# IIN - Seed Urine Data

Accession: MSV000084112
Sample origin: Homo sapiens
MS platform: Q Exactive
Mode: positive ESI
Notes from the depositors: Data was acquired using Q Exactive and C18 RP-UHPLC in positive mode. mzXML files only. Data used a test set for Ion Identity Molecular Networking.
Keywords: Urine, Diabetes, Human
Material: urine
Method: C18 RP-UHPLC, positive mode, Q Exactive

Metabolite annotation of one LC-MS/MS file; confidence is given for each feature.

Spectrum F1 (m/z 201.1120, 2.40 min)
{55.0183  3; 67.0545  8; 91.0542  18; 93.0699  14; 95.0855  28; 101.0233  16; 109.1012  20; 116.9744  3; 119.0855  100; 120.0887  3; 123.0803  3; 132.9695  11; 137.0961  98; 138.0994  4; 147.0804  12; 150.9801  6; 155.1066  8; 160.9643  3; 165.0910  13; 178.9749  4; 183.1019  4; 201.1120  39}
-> Peaks explained: 137.0961 C9H13O+, 119.0855 C9H11+, 95.0855 C7H11+. Level 3: related to the [M+H]+ ion of Azelaic acid, O=C(O)CCCCCCCC(=O)O, with +C (+12.0000 Da). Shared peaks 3, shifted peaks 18. Likely C10H16O4, observed as [M+H]+. The formula is firmer than the structure.

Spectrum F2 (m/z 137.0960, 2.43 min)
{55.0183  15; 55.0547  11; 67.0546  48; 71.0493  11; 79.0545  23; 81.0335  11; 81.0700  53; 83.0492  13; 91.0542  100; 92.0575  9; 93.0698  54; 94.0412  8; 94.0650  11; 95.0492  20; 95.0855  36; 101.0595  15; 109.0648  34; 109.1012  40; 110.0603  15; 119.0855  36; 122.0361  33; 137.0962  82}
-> Main product ions: 119.0855 C9H11+, 109.1012 C8H13+, 93.0698 C7H9+, 91.0542 C7H7+, 81.0700 C6H9+, 67.0546 C5H7+. The ion is C9H13O+. Confidence 1.00. Possibly an in-source product of F1.

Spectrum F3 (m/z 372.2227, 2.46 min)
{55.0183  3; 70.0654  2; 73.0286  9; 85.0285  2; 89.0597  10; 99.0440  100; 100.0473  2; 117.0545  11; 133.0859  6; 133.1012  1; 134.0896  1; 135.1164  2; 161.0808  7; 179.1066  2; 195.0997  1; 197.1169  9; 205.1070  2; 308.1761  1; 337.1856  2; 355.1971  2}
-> Peaks explained: 117.0545 C5H9O3+, 99.0440 C5H7O2+, 89.0597 C4H9O2+. Likely formula C15H30O9 ([M+NH4]+, ion C15H34NO9+). Class: Carboxylic acids and derivatives. Confidence 0.97.
Ranked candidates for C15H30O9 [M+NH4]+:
- O=C(O)CCOCCOCCOCCOCCOCCOCCO (30%)
- O=C(CCOCCOCCOCCO)OCCOCCOCCO (in silico) (8%)
- none of these (62%)

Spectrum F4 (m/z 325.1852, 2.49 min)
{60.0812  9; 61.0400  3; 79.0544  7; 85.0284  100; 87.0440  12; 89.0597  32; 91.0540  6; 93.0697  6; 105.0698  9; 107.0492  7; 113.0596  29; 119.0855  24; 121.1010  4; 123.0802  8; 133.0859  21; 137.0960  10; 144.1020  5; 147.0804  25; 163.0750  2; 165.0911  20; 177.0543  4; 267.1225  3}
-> Main product ions: 89.0597 C4H9O2+, 85.0284 C4H5O2+. Likely formula C14H28O8 ([M+H]+, ion C14H29O8+). Confidence 0.98.
Ranked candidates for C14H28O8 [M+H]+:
- formylmethyl hexaethylene glycol, O=CCOCCOCCOCCOCCOCCOCCO (27%)
- none of these (73%)

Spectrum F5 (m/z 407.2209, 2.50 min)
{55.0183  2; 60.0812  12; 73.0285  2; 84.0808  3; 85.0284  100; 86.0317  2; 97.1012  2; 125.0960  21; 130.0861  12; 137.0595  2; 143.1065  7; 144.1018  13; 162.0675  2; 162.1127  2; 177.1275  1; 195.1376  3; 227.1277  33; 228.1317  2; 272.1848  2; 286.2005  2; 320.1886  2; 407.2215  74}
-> Fragments: 227.1277 C12H19O4+, 144.1018 C7H14NO2+, 130.0861 C6H12NO2+, 125.0960 C8H13O+, 85.0284 C4H5O2+, 60.0812 C3H10N+. Likely formula C18H34N2O6S ([M+H]+, ion C18H35N2O6S+). Confidence 0.92.
Ranked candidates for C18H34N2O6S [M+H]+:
- CCCCCC(CC(=O)OC(CC(=O)[O-])C[N+](C)(C)C)SCC(N)C(=O)O (in silico) (19%)
- none of these (81%)

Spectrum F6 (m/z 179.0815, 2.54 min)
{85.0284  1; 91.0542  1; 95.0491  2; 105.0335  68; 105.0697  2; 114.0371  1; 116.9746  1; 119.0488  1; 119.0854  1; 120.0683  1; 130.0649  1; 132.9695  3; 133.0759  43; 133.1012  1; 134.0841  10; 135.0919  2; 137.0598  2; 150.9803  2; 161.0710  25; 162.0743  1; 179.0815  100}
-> The ion is C9H11N2O2+. Confidence 1.00.

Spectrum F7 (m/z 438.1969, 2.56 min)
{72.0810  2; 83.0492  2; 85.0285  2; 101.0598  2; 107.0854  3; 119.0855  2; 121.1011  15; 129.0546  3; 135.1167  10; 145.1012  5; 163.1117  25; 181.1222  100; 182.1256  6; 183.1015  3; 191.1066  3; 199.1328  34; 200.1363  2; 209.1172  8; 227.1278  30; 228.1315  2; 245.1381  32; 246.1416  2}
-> Main product ions: 245.1381 C12H21O5+, 227.1278 C12H19O4+, 199.1328 C11H19O3+, 181.1222 C11H17O2+, 163.1117 C11H15O+, 121.1011 C9H13+. Likely formula C18H28O11 ([M+NH4]+, ion C18H32NO11+). Confidence 0.99.

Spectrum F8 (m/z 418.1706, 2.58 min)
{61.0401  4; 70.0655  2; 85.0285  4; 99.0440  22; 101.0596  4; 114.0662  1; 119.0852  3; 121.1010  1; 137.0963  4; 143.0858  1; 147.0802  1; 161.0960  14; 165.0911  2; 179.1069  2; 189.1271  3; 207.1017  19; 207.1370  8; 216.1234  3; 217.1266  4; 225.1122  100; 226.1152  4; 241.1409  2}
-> Fragments: 225.1122 C12H17O4+, 207.1017 C12H15O3+, 161.0960 C11H13O+, 99.0440 C5H7O2+. Likely formula C18H24O10 ([M+NH4]+, ion C18H28NO10+). Confidence 0.92.

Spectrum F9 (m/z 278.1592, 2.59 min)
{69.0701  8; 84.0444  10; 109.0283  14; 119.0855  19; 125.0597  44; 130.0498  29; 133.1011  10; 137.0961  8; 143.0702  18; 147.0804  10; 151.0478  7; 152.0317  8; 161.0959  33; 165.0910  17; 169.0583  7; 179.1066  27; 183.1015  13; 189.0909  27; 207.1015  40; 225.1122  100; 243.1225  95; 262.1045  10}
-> Assigned ions: 243.1225 C12H19O5+, 225.1122 C12H17O4+, 207.1015 C12H15O3+, 125.0597 C7H9O2+. The ion is C12H24NO6+. Confidence 0.99.

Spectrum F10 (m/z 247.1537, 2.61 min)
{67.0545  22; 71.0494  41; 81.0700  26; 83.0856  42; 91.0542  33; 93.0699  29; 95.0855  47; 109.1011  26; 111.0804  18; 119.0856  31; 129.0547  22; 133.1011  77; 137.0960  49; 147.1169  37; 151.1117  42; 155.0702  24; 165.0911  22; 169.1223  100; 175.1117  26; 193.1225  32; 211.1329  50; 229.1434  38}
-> Peaks explained: 211.1329 C12H19O3+, 169.1223 C10H17O2+, 151.1117 C10H15O+, 137.0960 C9H13O+, 133.1011 C10H13+, 95.0855 C7H11+. Ion C12H23O5+; neutral C12H22O5, RDBE 2; structure open.

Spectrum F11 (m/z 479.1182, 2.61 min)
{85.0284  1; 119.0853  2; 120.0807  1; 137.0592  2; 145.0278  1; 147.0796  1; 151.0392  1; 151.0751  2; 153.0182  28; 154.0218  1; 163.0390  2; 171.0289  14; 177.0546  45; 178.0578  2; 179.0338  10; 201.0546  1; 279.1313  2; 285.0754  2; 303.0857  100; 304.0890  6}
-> The ion is C22H23O12+. Class: Flavonoids. Confidence 1.00.

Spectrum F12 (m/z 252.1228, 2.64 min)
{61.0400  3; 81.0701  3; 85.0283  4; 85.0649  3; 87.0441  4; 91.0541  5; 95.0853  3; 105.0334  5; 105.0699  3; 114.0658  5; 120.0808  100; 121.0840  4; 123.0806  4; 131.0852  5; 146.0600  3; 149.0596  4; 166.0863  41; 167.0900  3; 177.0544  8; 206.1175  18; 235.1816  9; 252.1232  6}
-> Peaks explained: 206.1175 C12H16NO2+, 166.0863 C9H12NO2+, 131.0852 C10H11+, 120.0808 C8H10N+, 105.0334 C7H5O+, 91.0541 C7H7+. Level 3: related to the [M+H]+ ion of 2-pentanamido-3-phenylpropanoic acid, CCCCC(=O)NC(Cc1ccccc1)C(=O)O, with +O -CH2 (+1.9793 Da). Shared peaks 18, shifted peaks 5. Formula C13H17NO4, [M+H]+. The link is tentative.

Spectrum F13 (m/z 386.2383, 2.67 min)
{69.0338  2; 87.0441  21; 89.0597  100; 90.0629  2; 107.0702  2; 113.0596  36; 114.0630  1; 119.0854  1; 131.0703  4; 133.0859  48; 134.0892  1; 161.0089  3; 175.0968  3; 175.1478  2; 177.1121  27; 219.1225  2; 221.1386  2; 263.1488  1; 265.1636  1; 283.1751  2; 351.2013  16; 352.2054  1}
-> Peaks explained: 133.0859 C6H13O3+, 113.0596 C6H9O2+, 89.0597 C4H9O2+. Likely formula C16H32O9 ([M+NH4]+, ion C16H36NO9+). Confidence 0.98.

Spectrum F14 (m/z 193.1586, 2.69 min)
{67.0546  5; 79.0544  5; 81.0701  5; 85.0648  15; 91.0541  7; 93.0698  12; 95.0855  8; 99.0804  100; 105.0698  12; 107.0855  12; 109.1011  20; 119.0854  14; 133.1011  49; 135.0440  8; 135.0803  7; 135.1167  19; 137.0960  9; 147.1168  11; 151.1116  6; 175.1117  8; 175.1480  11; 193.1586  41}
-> Fragments: 133.1011 C10H13+, 99.0804 C6H11O+. The ion is C13H21O+. Confidence 1.00.

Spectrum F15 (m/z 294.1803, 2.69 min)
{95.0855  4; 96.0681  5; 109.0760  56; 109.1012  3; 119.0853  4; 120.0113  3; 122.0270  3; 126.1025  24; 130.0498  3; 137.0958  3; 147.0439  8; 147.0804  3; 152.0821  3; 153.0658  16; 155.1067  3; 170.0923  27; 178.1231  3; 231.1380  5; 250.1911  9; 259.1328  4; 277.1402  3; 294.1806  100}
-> Fragments: 170.0923 C7H12N3O2+, 153.0658 C7H9N2O2+, 126.1025 C6H12N3+, 109.0760 C6H9N2+. Likely formula C15H23N3O3 ([M+H]+, ion C15H24N3O3+). Confidence 0.73.

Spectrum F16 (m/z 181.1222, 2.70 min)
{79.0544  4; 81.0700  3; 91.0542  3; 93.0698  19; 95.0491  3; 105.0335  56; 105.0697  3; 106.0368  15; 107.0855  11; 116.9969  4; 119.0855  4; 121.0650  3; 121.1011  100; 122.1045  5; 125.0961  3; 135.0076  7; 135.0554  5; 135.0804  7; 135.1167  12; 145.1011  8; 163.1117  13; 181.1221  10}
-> Fragments: 121.1011 C9H13+, 93.0698 C7H9+. The ion is C11H17O2+. Confidence 1.00.

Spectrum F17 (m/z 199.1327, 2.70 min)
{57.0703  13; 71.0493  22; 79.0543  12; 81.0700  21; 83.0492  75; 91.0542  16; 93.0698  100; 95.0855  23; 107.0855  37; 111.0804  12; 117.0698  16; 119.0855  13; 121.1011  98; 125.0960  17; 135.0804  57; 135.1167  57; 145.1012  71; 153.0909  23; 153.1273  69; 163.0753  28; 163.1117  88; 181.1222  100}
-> Assigned ions: 181.1222 C11H17O2+, 163.1117 C11H15O+, 121.1011 C9H13+, 93.0698 C7H9+. The ion is C11H19O3+. Confidence 1.00.

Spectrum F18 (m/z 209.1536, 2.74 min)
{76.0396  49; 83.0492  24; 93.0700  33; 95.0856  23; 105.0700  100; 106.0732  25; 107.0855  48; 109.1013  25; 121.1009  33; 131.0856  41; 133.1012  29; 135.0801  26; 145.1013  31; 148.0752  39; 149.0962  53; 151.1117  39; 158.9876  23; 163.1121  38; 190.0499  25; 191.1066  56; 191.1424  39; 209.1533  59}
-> Assigned ions: 149.0962 C10H13O+, 107.0855 C8H11+, 105.0700 C8H9+. Likely formula C13H20O2 ([M+H]+, ion C13H21O2+). Confidence 0.93.

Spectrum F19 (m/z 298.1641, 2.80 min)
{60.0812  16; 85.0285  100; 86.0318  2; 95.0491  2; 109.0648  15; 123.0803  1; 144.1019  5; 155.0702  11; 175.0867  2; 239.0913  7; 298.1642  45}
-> The ion is C15H24NO5+. Another ion of the same compound would help confirm this. Confidence 0.95.

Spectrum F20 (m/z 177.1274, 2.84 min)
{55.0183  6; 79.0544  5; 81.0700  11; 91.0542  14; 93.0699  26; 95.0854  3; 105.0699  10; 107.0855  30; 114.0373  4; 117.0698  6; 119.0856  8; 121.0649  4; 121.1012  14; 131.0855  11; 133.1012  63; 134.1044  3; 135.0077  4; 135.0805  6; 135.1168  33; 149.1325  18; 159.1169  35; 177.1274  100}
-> Main product ions: 159.1169 C12H15+, 149.1325 C11H17+, 135.1168 C10H15+, 133.1012 C10H13+, 107.0855 C8H11+, 93.0699 C7H9+. The ion is C12H17O+. Confidence 1.00.

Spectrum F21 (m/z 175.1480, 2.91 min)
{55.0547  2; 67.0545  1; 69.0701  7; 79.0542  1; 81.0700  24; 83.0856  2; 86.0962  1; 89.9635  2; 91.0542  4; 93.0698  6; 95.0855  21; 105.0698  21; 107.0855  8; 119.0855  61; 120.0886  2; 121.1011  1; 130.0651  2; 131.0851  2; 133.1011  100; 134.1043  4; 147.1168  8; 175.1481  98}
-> Main product ions: 133.1011 C10H13+, 119.0855 C9H11+. The ion is C13H19+. Confidence 1.00.
Ranked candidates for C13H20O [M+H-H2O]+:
- 2,5,5-trimethyl-1,3,6,7-tetrahydronaphthalen-2-ol, CC1(O)CC=C2C(=CCCC2(C)C)C1 (12%)
- CC1=CC2=CC(O)CC(C)(C)C2CC1 (in silico) (3%)
- none of these (85%)

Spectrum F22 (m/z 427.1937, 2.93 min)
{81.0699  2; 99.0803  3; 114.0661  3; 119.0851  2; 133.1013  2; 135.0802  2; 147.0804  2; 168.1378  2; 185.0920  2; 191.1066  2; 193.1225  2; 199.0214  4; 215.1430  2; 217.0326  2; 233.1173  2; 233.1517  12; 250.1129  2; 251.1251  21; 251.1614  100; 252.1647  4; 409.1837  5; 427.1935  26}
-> Fragment formulas: 251.1614 C13H24NaO3+, 251.1251 C12H20NaO4+, 233.1517 C13H22NaO2+. Likely formula C19H32O9 ([M+Na]+, ion C19H32NaO9+). Confidence 0.94.

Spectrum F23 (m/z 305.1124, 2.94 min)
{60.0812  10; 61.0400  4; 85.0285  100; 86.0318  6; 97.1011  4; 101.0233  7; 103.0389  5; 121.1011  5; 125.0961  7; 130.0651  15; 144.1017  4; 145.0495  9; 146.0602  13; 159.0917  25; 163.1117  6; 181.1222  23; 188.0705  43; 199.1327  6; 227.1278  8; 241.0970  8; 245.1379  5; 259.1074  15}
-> Assigned ions: 188.0705 C11H10NO2+, 159.0917 C10H11N2+, 85.0285 C4H5O2+. Formula C15H16N2O5 ([M+H]+), rings plus double bonds: 9. No structure assigned.

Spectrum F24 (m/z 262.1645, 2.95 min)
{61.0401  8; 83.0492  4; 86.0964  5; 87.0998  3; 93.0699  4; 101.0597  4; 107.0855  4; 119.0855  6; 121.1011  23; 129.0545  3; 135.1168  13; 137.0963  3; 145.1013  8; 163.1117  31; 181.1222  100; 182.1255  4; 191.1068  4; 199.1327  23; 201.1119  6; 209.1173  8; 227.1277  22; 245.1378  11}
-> Fragments: 181.1222 C11H17O2+, 163.1117 C11H15O+, 121.1011 C9H13+. Formula only (level 4): C12H20O5, [M+NH4]+.

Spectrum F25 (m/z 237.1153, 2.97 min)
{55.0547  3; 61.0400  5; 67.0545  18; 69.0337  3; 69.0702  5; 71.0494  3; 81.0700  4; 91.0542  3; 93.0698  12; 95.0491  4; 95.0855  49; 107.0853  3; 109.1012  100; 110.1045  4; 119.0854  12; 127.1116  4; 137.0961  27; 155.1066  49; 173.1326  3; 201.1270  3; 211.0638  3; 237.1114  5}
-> Fragments: 155.1066 C9H15O2+, 137.0961 C9H13O+, 109.1012 C8H13+, 95.0855 C7H11+, 93.0698 C7H9+, 67.0545 C5H7+. Likely formula C10H20O4S ([M+H]+, ion C10H21O4S+). Class: Hydroxy acids and derivatives. Confidence 0.93.
Ranked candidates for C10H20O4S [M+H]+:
- C[S+]([O-])CCCCCCC(O)CC(=O)O (in silico) (7%)
- C[S+]([O-])CCCCCC(O)CCC(=O)O (in silico) (4%)
- none of these (89%)
